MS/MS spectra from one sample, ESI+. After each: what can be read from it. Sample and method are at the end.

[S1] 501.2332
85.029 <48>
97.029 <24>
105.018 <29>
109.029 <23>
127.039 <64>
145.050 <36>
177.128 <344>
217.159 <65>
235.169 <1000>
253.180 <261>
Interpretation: Composition C24H37O11+; not identified further. Elutes at 4.8 min.
Assigned peaks: 85.029 C4H5O2+; 127.039 C6H7O3+; 177.128 C12H17O+; 217.159 C15H21O+; 235.169 C15H23O2+; 253.180 C15H25O3+

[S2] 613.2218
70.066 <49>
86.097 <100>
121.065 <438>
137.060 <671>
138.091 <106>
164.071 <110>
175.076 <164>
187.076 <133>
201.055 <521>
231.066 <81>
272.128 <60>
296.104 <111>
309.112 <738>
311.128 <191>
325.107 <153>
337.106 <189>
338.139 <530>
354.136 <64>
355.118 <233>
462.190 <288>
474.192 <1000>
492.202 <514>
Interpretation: Ion C31H37N2O9S+, likely [M+H]+ of C31H36N2O9S; structure open. Elutes at 4.8 min.
Assigned peaks: 70.066 C4H8N+; 86.097 C5H12N+; 121.065 C8H9O+; 137.060 C8H9O2+; 138.091 C8H12NO+; 164.071 C9H10NO2+; 175.076 C11H11O2+; 187.076 C12H11O2+; 272.128 C16H18NO3+; 337.106 C24H17S+; 338.139 C20H20NO4+; 462.190 C24H30O9+•; 474.192 C28H28NO6+; 492.202 C28H30NO7+

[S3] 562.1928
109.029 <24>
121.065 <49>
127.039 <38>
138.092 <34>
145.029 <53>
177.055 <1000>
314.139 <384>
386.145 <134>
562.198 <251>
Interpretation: Ion C27H32NO12+, likely [M+H]+ of C27H31NO12; structure open. Elutes at 4.9 min.
Assigned peaks: 121.065 C8H9O+; 145.029 C9H5O2+; 177.055 C10H9O3+; 314.139 C18H20NO4+; 386.145 C17H24NO9+; 562.198 precursor

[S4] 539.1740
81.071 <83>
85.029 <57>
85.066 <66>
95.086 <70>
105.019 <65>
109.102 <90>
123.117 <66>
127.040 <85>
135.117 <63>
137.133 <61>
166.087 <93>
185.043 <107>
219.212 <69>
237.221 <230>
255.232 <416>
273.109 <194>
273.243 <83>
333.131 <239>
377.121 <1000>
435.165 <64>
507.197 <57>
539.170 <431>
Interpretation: Ion C23H32NaO13+, likely [M+Na]+ of C23H32O13; structure open. Elutes at 4.9 min.
Assigned peaks: 81.071 C6H9+; 85.029 C4H5O2+; 85.066 C5H9O+; 95.086 C7H11+; 105.019 C3H5O4+; 109.102 C8H13+; 123.117 C9H15+; 127.040 C6H7O3+; 135.117 C10H15+; 137.133 C10H17+; 185.043 C6H10NaO5+; 237.221 C16H29O+; 273.109 C14H18NaO4+; 333.131 C16H22NaO6+; 377.121 C17H22NaO8+; 435.165 C22H27O9+; 539.170 precursor

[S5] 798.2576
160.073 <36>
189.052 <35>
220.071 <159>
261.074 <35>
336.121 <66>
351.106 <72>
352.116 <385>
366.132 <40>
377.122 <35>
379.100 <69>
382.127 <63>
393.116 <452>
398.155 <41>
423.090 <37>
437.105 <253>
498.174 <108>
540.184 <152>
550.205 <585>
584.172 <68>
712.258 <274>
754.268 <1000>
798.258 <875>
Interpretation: Ion C37H45NNaO17+, likely [M+Na]+ of C37H45NO17; structure open. Elutes at 4.9 min.
Assigned peaks: 220.071 C10H13NaO4+•; 336.121 C18H19NNaO4+; 351.106 C15H20NaO8+; 352.116 C18H19NNaO5+; 366.132 C19H21NNaO5+; 379.100 C16H20NaO9+; 382.127 C19H21NNaO6+; 393.116 C17H22NaO9+; 498.174 C24H29NNaO9+; 540.184 C26H31NNaO10+; 550.205 C28H33NNaO9+; 712.258 C34H43NNaO14+ (loss of C3H2O3); 754.268 C36H45NNaO15+ (loss of CO2); 798.258 precursor

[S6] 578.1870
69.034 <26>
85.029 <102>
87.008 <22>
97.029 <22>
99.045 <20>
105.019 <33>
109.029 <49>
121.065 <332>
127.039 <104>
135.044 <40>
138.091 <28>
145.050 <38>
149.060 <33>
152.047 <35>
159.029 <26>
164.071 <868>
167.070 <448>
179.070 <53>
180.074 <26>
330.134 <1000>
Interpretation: Composition C27H32NO13+; not identified further. Elutes at 4.9 min.
Assigned peaks: 85.029 C4H5O2+; 109.029 C6H5O2+; 121.065 C8H9O+; 127.039 C6H7O3+; 164.071 C9H10NO2+; 167.070 C9H11O3+; 179.070 C10H11O3+; 330.134 C18H20NO5+

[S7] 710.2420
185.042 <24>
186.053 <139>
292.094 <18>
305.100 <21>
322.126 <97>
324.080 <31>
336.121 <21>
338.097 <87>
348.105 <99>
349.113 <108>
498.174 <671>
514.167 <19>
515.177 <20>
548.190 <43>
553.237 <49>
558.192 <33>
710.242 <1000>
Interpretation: Unassigned. Elutes at 4.9 min.

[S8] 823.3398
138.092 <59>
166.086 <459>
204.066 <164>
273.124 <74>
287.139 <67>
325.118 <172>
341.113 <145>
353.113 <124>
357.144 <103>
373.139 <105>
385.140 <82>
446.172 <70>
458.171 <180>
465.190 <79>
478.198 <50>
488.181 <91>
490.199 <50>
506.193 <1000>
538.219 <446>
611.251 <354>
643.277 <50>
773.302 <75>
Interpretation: Ion C41H51N4O14+, likely [M+H]+ of C41H50N4O14; structure open. Elutes at 5.0 min.
Assigned peaks: 138.092 C8H12NO+; 166.086 C9H12NO2+; 204.066 C11H10NO3+; 273.124 C15H17N2O3+; 287.139 C16H19N2O3+; 325.118 C18H17N2O4+; 341.113 C18H17N2O5+; 353.113 C19H17N2O5+; 357.144 C19H21N2O5+; 373.139 C19H21N2O6+; 385.140 C20H21N2O6+; 446.172 C25H24N3O5+; 458.171 C26H24N3O5+; 478.198 C26H28N3O6+; 488.181 C27H26N3O6+; 490.199 C27H28N3O6+; 506.193 C27H28N3O7+; 538.219 C28H32N3O8+; 643.277 C35H39N4O8+; 773.302 C40H45N4O12+ (loss of CH6O2)

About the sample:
Species named by the depositors: Viridiplantae
Acquired on: Orbitrap Fusion
Setting: botanical garden, adult live plants
Title: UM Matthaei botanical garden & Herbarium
Tags: Plant peptides
